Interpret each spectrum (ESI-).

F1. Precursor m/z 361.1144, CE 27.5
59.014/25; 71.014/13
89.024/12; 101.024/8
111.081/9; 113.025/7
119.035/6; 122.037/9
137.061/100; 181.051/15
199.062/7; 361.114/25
Ion C15H21O10-, likely [M-H]- of C15H22O10; structure open.
Fragment ions: 59.014 C2H3O2-; 71.014 C3H3O2-; 89.024 C3H5O3-; 101.024 C4H5O3-; 111.081 C7H11O-; 113.025 C5H5O3-; 119.035 C4H7O4-; 137.061 C8H9O2-; 181.051 C9H9O4-; 361.114 C15H21O10- (precursor)

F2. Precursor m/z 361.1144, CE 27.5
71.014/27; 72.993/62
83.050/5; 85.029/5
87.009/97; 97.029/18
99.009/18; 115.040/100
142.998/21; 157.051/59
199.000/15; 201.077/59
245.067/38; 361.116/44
Ion formula probably C15H21O10-.
Fragment ions: 71.014 C3H3O2-; 72.993 C2HO3-; 83.050 C5H7O-; 85.029 C4H5O2-; 87.009 C3H3O3-; 97.029 C5H5O2-; 99.009 C4H3O3-; 115.040 C5H7O3-; 142.998 C5H3O5-; 157.051 C7H9O4-; 201.077 C9H13O5-; 245.067 C10H13O7-; 361.116 C15H21O10- (precursor)

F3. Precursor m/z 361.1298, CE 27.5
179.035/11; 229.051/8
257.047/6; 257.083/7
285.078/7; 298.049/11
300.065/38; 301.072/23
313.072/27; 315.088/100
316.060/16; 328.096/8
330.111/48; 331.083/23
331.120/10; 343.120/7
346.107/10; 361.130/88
Ion C19H21O7-, likely [M-H]- of C19H22O7; structure open.
Fragment ions: 179.035 C9H7O4-; 229.051 C13H9O4-; 257.047 C14H9O5-; 257.083 C15H13O4-; 285.078 C16H13O5-; 300.065 C16H12O6-•; 301.072 C16H13O6-; 313.072 C17H13O6-; 315.088 C17H15O6-; 330.111 C18H18O6-•; 331.083 C17H15O7-; 331.120 C18H19O6-; 343.120 C19H19O6-; 361.130 C19H21O7- (precursor)

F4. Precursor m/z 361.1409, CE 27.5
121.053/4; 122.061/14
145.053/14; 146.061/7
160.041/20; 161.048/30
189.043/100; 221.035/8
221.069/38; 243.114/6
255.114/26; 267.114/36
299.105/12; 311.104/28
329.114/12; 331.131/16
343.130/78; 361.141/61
Ion C18H21N2O6-, likely [M-H]- of C18H22N2O6; structure open.
Fragment ions: 122.061 C7H8NO-; 145.053 C9H7NO-•; 146.061 C9H8NO-; 160.041 C9H6NO2-; 161.048 C9H7NO2-•; 189.043 C10H7NO3-•; 221.069 C11H11NO4-•; 243.114 C14H15N2O2-; 255.114 C15H15N2O2-; 267.114 C16H15N2O2-; 299.105 C16H15N2O4-; 311.104 C17H15N2O4-; 329.114 C17H17N2O5-; 331.131 C17H19N2O5-; 343.130 C18H19N2O5-; 361.141 C18H21N2O6- (precursor)

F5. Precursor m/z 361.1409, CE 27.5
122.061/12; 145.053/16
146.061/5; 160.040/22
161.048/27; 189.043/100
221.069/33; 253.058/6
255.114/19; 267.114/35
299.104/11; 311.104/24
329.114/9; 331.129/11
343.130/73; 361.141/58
Ion C18H21N2O6-, likely [M-H]- of C18H22N2O6; structure open.
Fragment ions: 122.061 C7H8NO-; 145.053 C9H7NO-•; 146.061 C9H8NO-; 160.040 C9H6NO2-; 161.048 C9H7NO2-•; 189.043 C10H7NO3-•; 221.069 C11H11NO4-•; 255.114 C15H15N2O2-; 267.114 C16H15N2O2-; 299.104 C16H15N2O4-; 311.104 C17H15N2O4-; 329.114 C17H17N2O5-; 331.129 C17H19N2O5-; 343.130 C18H19N2O5-; 361.141 C18H21N2O6- (precursor)

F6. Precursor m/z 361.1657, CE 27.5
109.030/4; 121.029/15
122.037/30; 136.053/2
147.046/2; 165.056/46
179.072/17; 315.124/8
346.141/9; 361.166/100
C20H26O6, seen as [M-H]-. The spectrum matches Secoisolariciresinol, COc1cc(CC(CO)C(CO)Cc2ccc(O)c(OC)c2)ccc1O (MSI level 2).
Fragment ions: 109.030 C6H5O2-; 121.029 C7H5O2- from *c1ccc(O)c(OC)c1; 122.037 C7H6O2-•; 147.046 C9H7O2-; 165.056 C9H9O3-; 179.072 C10H11O3- from *C(CO)Cc1ccc(O)c(OC)c1; 315.124 C18H19O5-; 346.141 C19H22O6-•; 361.166 C20H25O6- (precursor)

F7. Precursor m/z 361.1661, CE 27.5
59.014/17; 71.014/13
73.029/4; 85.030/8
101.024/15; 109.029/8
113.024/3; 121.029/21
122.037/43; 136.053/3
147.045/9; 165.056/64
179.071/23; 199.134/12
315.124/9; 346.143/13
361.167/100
Tentative: Secoisolariciresinol (C20H26O6, [M-H]-), c1(O)ccc(CC(CO)C(CO)Cc2ccc(O)c(OC)c2)cc1OC, or a close isomer.
Fragment ions: 109.029 C6H5O2-; 121.029 C7H5O2-; 122.037 C7H6O2-•; 147.045 C9H7O2-; 165.056 C9H9O3-; 179.071 C10H11O3-; 315.124 C18H19O5-; 346.143 C19H22O6-•; 361.167 C20H25O6- (precursor)

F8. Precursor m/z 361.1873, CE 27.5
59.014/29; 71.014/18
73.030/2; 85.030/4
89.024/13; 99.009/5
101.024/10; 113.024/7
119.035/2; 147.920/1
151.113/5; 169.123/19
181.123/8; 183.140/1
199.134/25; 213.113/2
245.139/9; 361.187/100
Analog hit: 2-methylidene-4-[(2R,3R,4S,5S,6R)-3,4,5-trihydroxy-6-(hydroxymethyl)oxan-2-yl]oxybutanoic acid | C=C(CCOC1OC(CO)C(O)C(O)C1O)C(=O)O | [M-H]- | delta +84.0939 | +C6H12. Likely C17H30O8, observed as [M-H]-. The scaffold is a hypothesis.
Fragment ions: 59.014 C2H3O2-; 71.014 C3H3O2-; 73.030 C3H5O2-; 85.030 C4H5O2-; 89.024 C3H5O3-; 99.009 C4H3O3-; 101.024 C4H5O3-; 113.024 C5H5O3-; 119.035 C4H7O4-; 169.123 C10H17O2-; 181.123 C11H17O2-; 199.134 C11H19O3-; 361.187 C17H29O8- (precursor)

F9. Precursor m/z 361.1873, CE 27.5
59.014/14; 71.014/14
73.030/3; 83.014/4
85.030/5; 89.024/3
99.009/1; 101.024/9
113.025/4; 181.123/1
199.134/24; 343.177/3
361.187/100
Ion C17H29O8-, likely [M-H]- of C17H30O8; structure open.
Fragment ions: 59.014 C2H3O2-; 71.014 C3H3O2-; 73.030 C3H5O2-; 83.014 C4H3O2-; 85.030 C4H5O2-; 89.024 C3H5O3-; 99.009 C4H3O3-; 101.024 C4H5O3-; 113.025 C5H5O3-; 181.123 C11H17O2-; 199.134 C11H19O3-; 343.177 C17H27O7-; 361.187 C17H29O8- (precursor)

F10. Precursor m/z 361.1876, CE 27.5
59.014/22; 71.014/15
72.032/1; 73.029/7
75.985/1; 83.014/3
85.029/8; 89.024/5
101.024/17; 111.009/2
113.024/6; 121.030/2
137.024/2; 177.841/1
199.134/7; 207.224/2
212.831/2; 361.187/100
Ion C17H29O8-, likely [M-H]- of C17H30O8; structure open.
Fragment ions: 59.014 C2H3O2-; 71.014 C3H3O2-; 73.029 C3H5O2-; 83.014 C4H3O2-; 85.029 C4H5O2-; 89.024 C3H5O3-; 101.024 C4H5O3-; 111.009 C5H3O3-; 113.024 C5H5O3-; 121.030 C7H5O2-; 137.024 C7H5O3-; 199.134 C11H19O3-; 361.187 C17H29O8- (precursor)

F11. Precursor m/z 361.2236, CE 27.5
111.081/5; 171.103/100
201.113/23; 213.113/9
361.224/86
Ion C18H33O7-, likely [M-H]- of C18H34O7; structure open. Likely class: Fatty Acyls.
Fragment ions: 111.081 C7H11O-; 171.103 C9H15O3-; 201.113 C10H17O4-; 213.113 C11H17O4-; 361.224 C18H33O7- (precursor)
Candidates for C18H34O7 [M-H]-, with the chance of each: CCC=CCC(O)C(O)C(O)C(O)C(O)CCCCCCCC(=O)O (in silico), p=0.13; not listed, p=0.87

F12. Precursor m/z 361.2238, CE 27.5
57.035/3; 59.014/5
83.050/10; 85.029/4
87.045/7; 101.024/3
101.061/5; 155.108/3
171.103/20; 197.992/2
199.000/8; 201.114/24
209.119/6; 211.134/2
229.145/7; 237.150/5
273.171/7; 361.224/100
Ion C18H33O7-, likely [M-H]- of C18H34O7; structure open.
Fragment ions: 57.035 C3H5O-; 59.014 C2H3O2-; 83.050 C5H7O-; 85.029 C4H5O2-; 87.045 C4H7O2-; 101.024 C4H5O3-; 101.061 C5H9O2-; 155.108 C9H15O2-; 171.103 C9H15O3-; 201.114 C10H17O4-; 211.134 C12H19O3-; 229.145 C12H21O4-; 273.171 C14H25O5-; 361.224 C18H33O7- (precursor)

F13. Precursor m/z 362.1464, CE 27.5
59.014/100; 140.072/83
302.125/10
Ion formula C15H24NO9-; adduct and structure open.
Fragment ions: 59.014 C2H3O2-; 140.072 C7H10NO2-; 302.125 C13H20NO7-

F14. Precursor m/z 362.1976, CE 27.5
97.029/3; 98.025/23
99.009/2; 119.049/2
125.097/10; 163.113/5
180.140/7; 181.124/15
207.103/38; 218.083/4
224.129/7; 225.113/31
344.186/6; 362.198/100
Ion C20H28NO5-, likely [M-H]- of C20H29NO5; structure open. Likely class: Phenols.
Fragment ions: 97.029 C5H5O2-; 98.025 C4H4NO2-; 99.009 C4H3O3-; 125.097 C8H13O-; 163.113 C11H15O-; 180.140 C11H18NO-; 181.124 C11H17O2-; 207.103 C12H15O3-; 218.083 C12H12NO3-; 224.129 C12H18NO3-; 225.113 C12H17O4-; 344.186 C20H26NO4-; 362.198 C20H28NO5- (precursor)
Candidates for C20H29NO5 [M-H]-, with the chance of each: O=C(O)CCCCCCCC(=O)CCC(=O)NCCc1ccc(O)cc1 (in silico), p=0.18; not listed, p=0.82

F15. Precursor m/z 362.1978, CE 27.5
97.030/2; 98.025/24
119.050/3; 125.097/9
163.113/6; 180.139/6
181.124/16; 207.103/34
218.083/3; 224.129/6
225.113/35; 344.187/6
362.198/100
Ion C20H28NO5-, likely [M-H]- of C20H29NO5; structure open. Likely class: Phenols.
Fragment ions: 97.030 C5H5O2-; 98.025 C4H4NO2-; 119.050 C8H7O-; 125.097 C8H13O-; 163.113 C11H15O-; 180.139 C11H18NO-; 181.124 C11H17O2-; 207.103 C12H15O3-; 218.083 C12H12NO3-; 224.129 C12H18NO3-; 225.113 C12H17O4-; 344.187 C20H26NO4-; 362.198 C20H28NO5- (precursor)
Candidates for C20H29NO5 [M-H]-, with the chance of each: O=C(O)CCCCCCCC(=O)CCC(=O)NCCc1ccc(O)cc1 (in silico), p=0.18; not listed, p=0.82

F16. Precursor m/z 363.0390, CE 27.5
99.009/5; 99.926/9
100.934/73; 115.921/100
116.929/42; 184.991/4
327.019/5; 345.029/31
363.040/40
Unassigned.

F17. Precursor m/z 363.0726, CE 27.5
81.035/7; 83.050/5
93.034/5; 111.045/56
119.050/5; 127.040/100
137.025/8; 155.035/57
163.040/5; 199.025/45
Ion C17H15O9-, likely [M-H]- of C17H16O9; structure open.
Fragment ions: 81.035 C5H5O-; 83.050 C5H7O-; 93.034 C6H5O-; 111.045 C6H7O2-; 119.050 C8H7O-; 127.040 C6H7O3-; 137.025 C7H5O3-; 155.035 C7H7O4-; 163.040 C9H7O3-; 199.025 C8H7O6-

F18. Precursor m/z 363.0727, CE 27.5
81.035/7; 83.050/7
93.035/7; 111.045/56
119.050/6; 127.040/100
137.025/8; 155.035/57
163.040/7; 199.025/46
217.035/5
Ion C17H15O9-, likely [M-H]- of C17H16O9; structure open.
Fragment ions: 81.035 C5H5O-; 83.050 C5H7O-; 93.035 C6H5O-; 111.045 C6H7O2-; 119.050 C8H7O-; 127.040 C6H7O3-; 137.025 C7H5O3-; 155.035 C7H7O4-; 163.040 C9H7O3-; 199.025 C8H7O6-; 217.035 C8H9O7-

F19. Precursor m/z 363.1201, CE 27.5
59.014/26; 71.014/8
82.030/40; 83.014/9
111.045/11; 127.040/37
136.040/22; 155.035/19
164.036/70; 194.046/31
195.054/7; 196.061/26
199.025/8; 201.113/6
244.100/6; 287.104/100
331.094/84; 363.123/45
Ion C17H19N2O7-, likely [M-H]- of C17H20N2O7; structure open.
Fragment ions: 59.014 C2H3O2-; 71.014 C3H3O2-; 82.030 C4H4NO-; 83.014 C4H3O2-; 111.045 C6H7O2-; 127.040 C6H7O3-; 136.040 C7H6NO2-; 155.035 C7H7O4-; 164.036 C8H6NO3-; 194.046 C9H8NO4-; 196.061 C9H10NO4-; 199.025 C8H7O6-; 287.104 C15H15N2O4-; 331.094 C16H15N2O6-; 363.123 C17H19N2O7- (precursor)

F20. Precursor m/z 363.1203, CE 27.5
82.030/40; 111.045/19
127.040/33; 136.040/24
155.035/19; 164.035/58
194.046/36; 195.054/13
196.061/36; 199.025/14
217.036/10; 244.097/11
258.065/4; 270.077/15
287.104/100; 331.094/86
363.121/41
Ion C17H19N2O7-, likely [M-H]- of C17H20N2O7; structure open.
Fragment ions: 82.030 C4H4NO-; 111.045 C6H7O2-; 127.040 C6H7O3-; 136.040 C7H6NO2-; 155.035 C7H7O4-; 164.035 C8H6NO3-; 194.046 C9H8NO4-; 195.054 C9H9NO4-•; 196.061 C9H10NO4-; 199.025 C8H7O6-; 217.036 C8H9O7-; 244.097 C14H14NO3-; 270.077 C15H12NO4-; 287.104 C15H15N2O4-; 331.094 C16H15N2O6-; 363.121 C17H19N2O7- (precursor)

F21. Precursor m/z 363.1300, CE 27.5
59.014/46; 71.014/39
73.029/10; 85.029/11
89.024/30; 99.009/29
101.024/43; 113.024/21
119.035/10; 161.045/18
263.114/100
Ion formula C15H23O10-; adduct and structure open.
Fragment ions: 59.014 C2H3O2-; 71.014 C3H3O2-; 73.029 C3H5O2-; 85.029 C4H5O2-; 89.024 C3H5O3-; 99.009 C4H3O3-; 101.024 C4H5O3-; 113.024 C5H5O3-; 119.035 C4H7O4-; 161.045 C6H9O5-; 263.114 C11H19O7-

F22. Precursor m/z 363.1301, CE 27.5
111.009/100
Ion formula probably C15H23O10-.
Fragment ions: 111.009 C5H3O3-

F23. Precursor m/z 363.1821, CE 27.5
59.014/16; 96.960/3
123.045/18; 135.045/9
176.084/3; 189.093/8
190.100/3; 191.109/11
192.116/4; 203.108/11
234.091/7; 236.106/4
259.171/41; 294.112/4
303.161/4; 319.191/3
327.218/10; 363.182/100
Ion formula C20H27O6-; adduct and structure open.
Fragment ions: 59.014 C2H3O2-; 123.045 C7H7O2-; 135.045 C8H7O2-; 189.093 C12H13O2-; 191.109 C12H15O2-; 192.116 C12H16O2-•; 203.108 C13H15O2-; 236.106 C13H16O4-•; 259.171 C17H23O2-; 303.161 C18H23O4-; 319.191 C19H27O4-; 363.182 C20H27O6- (precursor)

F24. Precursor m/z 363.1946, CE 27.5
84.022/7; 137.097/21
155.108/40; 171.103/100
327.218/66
Ion C18H32ClO5-, likely [M+Cl]- of C18H32O5; structure open. Likely class: Fatty Acyls.
Fragment ions: 137.097 C9H13O-; 155.108 C9H15O2-; 171.103 C9H15O3-; 327.218 C18H31O5-

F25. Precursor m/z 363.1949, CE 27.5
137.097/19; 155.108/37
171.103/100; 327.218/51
Ion C18H32ClO5-, likely [M+Cl]- of C18H32O5; structure open. Likely class: Fatty Acyls.
Fragment ions: 137.097 C9H13O-; 155.108 C9H15O2-; 171.103 C9H15O3-; 327.218 C18H31O5-

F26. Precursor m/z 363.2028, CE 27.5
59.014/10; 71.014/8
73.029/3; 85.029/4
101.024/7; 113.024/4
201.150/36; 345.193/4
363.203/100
Ion C17H31O8-, likely [M-H]- of C17H32O8; structure open.
Fragment ions: 59.014 C2H3O2-; 71.014 C3H3O2-; 73.029 C3H5O2-; 85.029 C4H5O2-; 101.024 C4H5O3-; 113.024 C5H5O3-; 201.150 C11H21O3-; 345.193 C17H29O7-; 363.203 C17H31O8- (precursor)

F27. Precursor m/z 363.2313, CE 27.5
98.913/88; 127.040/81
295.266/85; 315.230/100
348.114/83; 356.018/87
No annotation.

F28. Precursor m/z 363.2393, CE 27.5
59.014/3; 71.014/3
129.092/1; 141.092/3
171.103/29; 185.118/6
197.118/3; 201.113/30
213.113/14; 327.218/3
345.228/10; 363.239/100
Ion C18H35O7-, likely [M-H]- of C18H36O7; structure open.
Fragment ions: 59.014 C2H3O2-; 71.014 C3H3O2-; 129.092 C7H13O2-; 141.092 C8H13O2-; 171.103 C9H15O3-; 185.118 C10H17O3-; 197.118 C11H17O3-; 201.113 C10H17O4-; 327.218 C18H31O5-; 345.228 C18H33O6-; 363.239 C18H35O7- (precursor)
Candidates for C18H36O7 [M-H]-, with the chance of each: CCCCCC(O)C(O)C(O)C(O)C(O)CCCCCCCC(=O)O (in silico), p=0.09; 9,10,12,13,18-pentahydroxyoctadecanoic acid, O=C(O)CCCCCCCC(O)C(O)CC(O)C(O)CCCCCO, p=0.05; not listed, p=0.86

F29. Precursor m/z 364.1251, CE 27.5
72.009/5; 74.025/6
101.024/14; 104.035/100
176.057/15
Formula only (level 4): C14H23NO10, [M-H]-.
Fragment ions: 72.009 C2H2NO2-; 74.025 C2H4NO2-; 101.024 C4H5O3-; 104.035 C3H6NO3-; 176.057 C6H10NO5-

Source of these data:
Source given for the study: Coptis chinensis
Mass spectrometer: Q Exactive
Title: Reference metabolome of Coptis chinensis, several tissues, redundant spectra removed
